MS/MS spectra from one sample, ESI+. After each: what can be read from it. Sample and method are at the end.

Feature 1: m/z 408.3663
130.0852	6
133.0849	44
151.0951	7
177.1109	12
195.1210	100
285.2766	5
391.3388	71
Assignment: Likely formula C22H46O5 ([M+NH4]+, ion C22H50NO5+). Likely class: Organooxygen compounds. Confidence 0.96. It comes off at 11.1 min.
Peaks: 391.3388: C22H47O5+ (NH3 lost); 195.1210: C8H19O5+; 151.0951: C6H15O4+
Ranked candidates for C22H46O5 [M+NH4]+: 2-[2-[2-(2-tetradecoxyethoxy)ethoxy]ethoxy]ethanol, CCCCCCCCCCCCCCOCCOCCOCCOCCO, p=0.50; none of these, p=0.50

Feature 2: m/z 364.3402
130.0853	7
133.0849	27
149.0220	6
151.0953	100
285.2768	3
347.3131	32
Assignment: Likely formula C20H42O4 ([M+NH4]+, ion C20H46NO4+). Likely class: Organooxygen compounds. Confidence 0.95. It comes off at 11.2 min.
Peaks: 347.3131: C20H43O4+ (NH3 lost); 151.0953: C6H15O4+
Ranked candidates for C20H42O4 [M+NH4]+: 2-[2-(2-tetradecoxyethoxy)ethoxy]ethanol, CCCCCCCCCCCCCCOCCOCCOCCO, p=0.45; CCC(C)CCCCCCCCCCOCCOCCOCCO (in silico), p=0.03; none of these, p=0.52

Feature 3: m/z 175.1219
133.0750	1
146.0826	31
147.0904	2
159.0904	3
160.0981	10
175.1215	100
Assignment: Likely formula C11H14N2 ([M+H]+, ion C11H15N2+). Confidence 0.91. It comes off at 11.2 min.
Peaks: 175.1215: precursor; 160.0981: C10H12N2+•; 159.0904: C10H11N2+ (CH4 lost); 147.0904: C9H11N2+ (C2H4 lost); 146.0826: C9H10N2+•
Ranked candidates: 6-methyl-2-propyl-1H-benzimidazole, CCCc1nc2ccc(C)cc2[nH]1 as [M+H]+, p=0.19; 1-ethyl-2,3-dimethylbenzimidazol-3-ium, CCn1c(C)[n+](C)c2ccccc21 as [M]+, p=0.03; none of these, p=0.78

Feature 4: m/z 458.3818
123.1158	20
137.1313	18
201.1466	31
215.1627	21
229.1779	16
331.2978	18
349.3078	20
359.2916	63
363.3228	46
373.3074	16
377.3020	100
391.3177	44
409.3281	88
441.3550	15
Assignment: Likely formula C26H48O5 ([M+NH4]+, ion C26H52NO5+). Confidence 0.87. It comes off at 11.2 min.
Peaks: 441.3550: C26H49O5+ (NH3 lost); 409.3281: C25H45O4+ (CH7NO lost); 391.3177: C25H43O3+ (CH9NO2 lost); 377.3020: C24H41O3+ (C2H11NO2 lost); 373.3074: C25H41O2+ (CH11NO3 lost); 363.3228: C24H43O2+ (C2H9NO3 lost); 359.2916: C24H39O2+ (C2H13NO3 lost); 349.3078: C23H41O2+ (C3H11NO3 lost); 331.2978: C23H39O+ (C3H13NO4 lost); 229.1779: C13H25O3+; 215.1627: C12H23O3+; 201.1466: C11H21O3+; 137.1313: C10H17+; 123.1158: C9H15+

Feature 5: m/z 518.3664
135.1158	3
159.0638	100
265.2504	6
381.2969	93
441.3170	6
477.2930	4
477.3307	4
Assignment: Likely formula C27H48O8 ([M+NH4]+, ion C27H52NO8+). Confidence 0.98. It comes off at 11.2 min.
Peaks: 441.3170: C25H45O6+ (C2H7NO2 lost); 381.2969: C23H41O4+ (C4H11NO4 lost); 265.2504: C18H33O+; 159.0638: C7H11O4+
Ranked candidates for C27H48O8 [M+NH4]+: 2,3-diacetyloxypropyl 12-acetyloxyoctadecanoate, CCCCCCC(CCCCCCCCCCC(=O)OCC(COC(C)=O)OC(C)=O)OC(C)=O, p=0.45; 1,3-diacetyloxypropan-2-yl 12-acetyloxyoctadecanoate, CCCCCCC(CCCCCCCCCCC(=O)OC(COC(C)=O)COC(C)=O)OC(C)=O, p=0.07; CCCCCCCC(CCCCCCCCCC(=O)OCC(COC(C)=O)OC(C)=O)OC(C)=O, p=0.06; 2,3-diacetyloxypropyl 9-acetyloxyoctadecanoate, CCCCCCCCCC(CCCCCCCC(=O)OCC(COC(C)=O)OC(C)=O)OC(C)=O, p=0.04; 1,3-diacetyloxypropan-2-yl 10-acetyloxyoctadecanoate, CCCCCCCCC(CCCCCCCCC(=O)OC(COC(C)=O)COC(C)=O)OC(C)=O, p=0.03; none of these, p=0.35

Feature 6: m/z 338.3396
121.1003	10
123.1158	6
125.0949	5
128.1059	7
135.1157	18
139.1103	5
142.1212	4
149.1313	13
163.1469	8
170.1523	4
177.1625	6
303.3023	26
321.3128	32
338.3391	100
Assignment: C22H43NO, [M+H]+: FA 22:1 amide or an isomer (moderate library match). Class: fatty acid amide. It comes off at 11.2 min.
Peaks: 338.3391: precursor; 321.3128: C22H41O+ (NH3 lost); 303.3023: C22H39+ (H2O + NH3 lost); 177.1625: C13H21+ (C9H23NO lost); 170.1523: C10H20NO+ (C12H24 lost); 163.1469: C12H19+ (C10H25NO lost); 149.1313: C11H17+ (C11H27NO lost); 142.1212: C8H16NO+ (C14H28 lost); 139.1103: C9H15O+ (C13H29N lost); 135.1157: C10H15+; 128.1059: C7H14NO+; 123.1158: C9H15+; 121.1003: C9H13+

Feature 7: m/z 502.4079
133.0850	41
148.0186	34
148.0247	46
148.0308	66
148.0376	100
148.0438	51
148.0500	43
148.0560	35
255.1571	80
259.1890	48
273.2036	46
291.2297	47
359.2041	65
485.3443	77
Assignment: Not annotated. It comes off at 11.3 min.

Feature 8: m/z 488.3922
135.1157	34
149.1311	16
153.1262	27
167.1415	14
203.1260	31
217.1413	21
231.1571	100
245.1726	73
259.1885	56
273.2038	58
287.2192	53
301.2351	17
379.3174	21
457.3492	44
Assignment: Likely formula C27H50O6 ([M+NH4]+, ion C27H54NO6+). Confidence 0.92. It comes off at 11.5 min.
Peaks: 457.3492: C26H49O6+ (CH5N lost); 379.3174: C24H43O3+ (C3H11NO3 lost); 301.2351: C17H33O4+ (C10H21NO2 lost); 287.2192: C16H31O4+; 273.2038: C15H29O4+; 259.1885: C14H27O4+; 245.1726: C13H25O4+; 231.1571: C12H23O4+; 217.1413: C11H21O4+; 203.1260: C10H19O4+; 167.1415: C11H19O+; 153.1262: C10H17O+; 149.1311: C11H17+; 135.1157: C10H15+

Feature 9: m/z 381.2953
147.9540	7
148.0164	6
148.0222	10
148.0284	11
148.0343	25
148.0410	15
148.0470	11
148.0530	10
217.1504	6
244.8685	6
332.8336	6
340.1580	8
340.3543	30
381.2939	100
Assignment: Not annotated. It comes off at 11.6 min.

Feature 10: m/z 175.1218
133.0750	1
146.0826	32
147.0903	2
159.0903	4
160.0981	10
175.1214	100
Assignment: Likely formula C11H14N2 ([M+H]+, ion C11H15N2+). Confidence 0.91. It comes off at 11.6 min.
Peaks: 175.1214: precursor; 160.0981: C10H12N2+•; 159.0903: C10H11N2+ (CH4 lost); 147.0903: C9H11N2+ (C2H4 lost); 146.0826: C9H10N2+•
Ranked candidates: 6-methyl-2-propyl-1H-benzimidazole, CCCc1nc2ccc(C)cc2[nH]1 as [M+H]+, p=0.19; 1-ethyl-2,3-dimethylbenzimidazol-3-ium, CCn1c(C)[n+](C)c2ccccc21 as [M]+, p=0.03; none of these, p=0.78

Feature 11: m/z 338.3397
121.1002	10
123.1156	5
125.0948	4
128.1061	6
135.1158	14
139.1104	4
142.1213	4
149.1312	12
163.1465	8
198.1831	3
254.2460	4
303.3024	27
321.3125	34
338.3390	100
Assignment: C22H43NO, seen as [M+H]+: FA 22:1 amide. It comes off at 11.6 min.
Peaks: 338.3390: precursor; 321.3125: C22H41O+ (NH3 lost); 303.3024: C22H39+ (H2O + NH3 lost); 254.2460: C16H32NO+ (C6H12 lost); 198.1831: C12H24NO+ (C10H20 lost); 163.1465: C12H19+ (C10H25NO lost); 149.1312: C11H17+ (C11H27NO lost); 142.1213: C8H16NO+ (C14H28 lost); 139.1104: C9H15O+ (C13H29N lost); 135.1158: C10H15+; 128.1061: C7H14NO+; 123.1156: C9H15+; 121.1002: C9H13+

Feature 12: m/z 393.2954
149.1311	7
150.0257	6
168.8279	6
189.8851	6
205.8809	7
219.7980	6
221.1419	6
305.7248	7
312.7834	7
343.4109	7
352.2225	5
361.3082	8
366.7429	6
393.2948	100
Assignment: Unassigned. It comes off at 11.7 min.

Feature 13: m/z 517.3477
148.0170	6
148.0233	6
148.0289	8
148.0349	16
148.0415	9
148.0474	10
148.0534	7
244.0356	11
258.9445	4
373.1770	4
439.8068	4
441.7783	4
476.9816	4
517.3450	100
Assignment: Unassigned. It comes off at 11.8 min.

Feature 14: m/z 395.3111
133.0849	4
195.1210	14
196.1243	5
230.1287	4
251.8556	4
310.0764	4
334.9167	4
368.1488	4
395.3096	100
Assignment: Not annotated. It comes off at 11.9 min.

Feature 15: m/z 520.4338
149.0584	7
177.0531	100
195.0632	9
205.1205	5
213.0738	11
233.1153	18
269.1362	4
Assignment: Likely formula C32H54O4 ([M+NH4]+, ion C32H58NO4+). Confidence 0.94. It comes off at 12.0 min.
Peaks: 233.1153: C14H17O3+; 205.1205: C13H17O2+; 195.0632: C10H11O4+; 177.0531: C10H9O3+; 149.0584: C9H9O2+

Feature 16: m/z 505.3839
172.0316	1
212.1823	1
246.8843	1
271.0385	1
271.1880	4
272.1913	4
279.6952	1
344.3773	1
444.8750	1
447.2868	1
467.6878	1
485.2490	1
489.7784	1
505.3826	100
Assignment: Unassigned. It comes off at 12.0 min.

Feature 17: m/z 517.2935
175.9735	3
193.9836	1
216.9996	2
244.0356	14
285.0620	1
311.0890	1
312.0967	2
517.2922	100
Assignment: Unknown. It comes off at 12.0 min.

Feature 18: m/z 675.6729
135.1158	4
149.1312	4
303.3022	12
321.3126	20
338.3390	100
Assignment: Ion formula C44H87N2O2+; adduct and structure open. Confidence 0.98. It comes off at 12.1 min.
Peaks: 338.3390: C22H44NO+; 321.3126: C22H41O+; 303.3022: C22H39+

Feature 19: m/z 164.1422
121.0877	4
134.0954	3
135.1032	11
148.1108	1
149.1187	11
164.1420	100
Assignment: Likely formula C11H17N ([M+H]+, ion C11H18N+). Confidence 0.94. It comes off at 12.1 min.
Peaks: 164.1420: precursor; 149.1187: C10H15N+•; 148.1108: C10H14N+ (CH4 lost); 135.1032: C9H13N+•; 134.0954: C9H12N+ (C2H6 lost); 121.0877: C8H11N+•

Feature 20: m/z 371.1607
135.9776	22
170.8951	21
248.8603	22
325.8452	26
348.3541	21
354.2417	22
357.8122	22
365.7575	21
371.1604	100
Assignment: Unknown. It comes off at 12.3 min.

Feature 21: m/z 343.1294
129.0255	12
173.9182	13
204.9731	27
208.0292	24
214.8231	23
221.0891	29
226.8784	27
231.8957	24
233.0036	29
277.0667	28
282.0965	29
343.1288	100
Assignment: Unknown. It comes off at 12.5 min.

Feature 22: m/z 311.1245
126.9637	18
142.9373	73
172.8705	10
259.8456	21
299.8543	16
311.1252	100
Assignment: No annotation. It comes off at 12.6 min.

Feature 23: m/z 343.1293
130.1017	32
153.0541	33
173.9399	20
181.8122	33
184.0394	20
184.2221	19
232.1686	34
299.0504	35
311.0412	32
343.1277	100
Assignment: No annotation. It comes off at 12.9 min.

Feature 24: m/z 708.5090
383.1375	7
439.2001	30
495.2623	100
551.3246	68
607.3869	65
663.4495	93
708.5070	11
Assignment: No annotation. It comes off at 13.1 min.

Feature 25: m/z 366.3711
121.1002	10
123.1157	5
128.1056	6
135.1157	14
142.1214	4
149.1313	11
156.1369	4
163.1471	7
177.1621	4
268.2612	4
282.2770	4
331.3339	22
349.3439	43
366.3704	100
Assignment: Likely formula C24H47NO ([M+H]+, ion C24H48NO+). Confidence 0.94. It comes off at 13.1 min.
Peaks: 366.3704: precursor; 349.3439: C24H45O+ (NH3 lost); 331.3339: C24H43+ (H2O + NH3 lost); 282.2770: C18H36NO+ (C6H12 lost); 268.2612: C17H34NO+ (C7H14 lost); 177.1621: C13H21+ (C11H27NO lost); 163.1471: C12H19+; 156.1369: C9H18NO+; 149.1313: C11H17+; 142.1214: C8H16NO+; 135.1157: C10H15+; 128.1056: C7H14NO+; 123.1157: C9H15+; 121.1002: C9H13+

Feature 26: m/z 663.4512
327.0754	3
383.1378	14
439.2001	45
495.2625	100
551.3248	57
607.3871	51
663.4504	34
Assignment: [M+H]+, C42H63O4P, CC(C)(C)c1ccc(OP(=O)(Oc2ccc(C(C)(C)C)cc2C(C)(C)C)Oc2ccc(C(C)(C)C)cc2C(C)(C)C)c(C(C)(C)C)c1, Tris(2,4-di-tert-butylphenyl)phosphate [level 2]. Compound class: Organic phosphoric acids and derivatives. Possibly an in-source product of scan 24. It comes off at 13.1 min.
Peaks: 663.4504: precursor; 607.3871: C38H56O4P+ (C4H8 lost); 551.3248: C34H48O4P+ (C8H16 lost); 495.2625: C30H40O4P+ (C12H24 lost); 439.2001: C26H32O4P+; 383.1378: C22H24O4P+

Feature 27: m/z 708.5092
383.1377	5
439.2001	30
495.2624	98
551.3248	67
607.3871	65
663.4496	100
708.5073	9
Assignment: Unassigned. It comes off at 13.2 min.

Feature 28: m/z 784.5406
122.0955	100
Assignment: Not annotated. It comes off at 13.3 min.

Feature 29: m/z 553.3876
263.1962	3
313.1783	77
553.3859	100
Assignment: Not annotated. It comes off at 13.5 min.

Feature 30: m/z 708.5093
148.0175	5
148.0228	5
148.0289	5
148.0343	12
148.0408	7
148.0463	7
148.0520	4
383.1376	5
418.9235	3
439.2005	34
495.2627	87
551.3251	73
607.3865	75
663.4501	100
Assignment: Not annotated. It comes off at 13.5 min.

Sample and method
Listed for the study as a whole: Synechococcus, environmental samples
Mass spectrometer: Orbitrap Fusion
Preparation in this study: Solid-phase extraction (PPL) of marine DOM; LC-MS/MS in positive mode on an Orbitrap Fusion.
Study design: Interlaboratory comparison of LC-MS analysis of marine dissolved organic matter and algal extracts. Samples include an algal extract, a marine DOM sample and dilutions of the algal extract in the marine DOM matrix, measured in positive mode.
Run details: method: positive mode MS2, Orbitrap Fusion; material: marine DOM (PPL extract)
Study: DOM Interlab-LCMS 2021 - lab20
Keywords: DOM, Inter-Lab study
Repository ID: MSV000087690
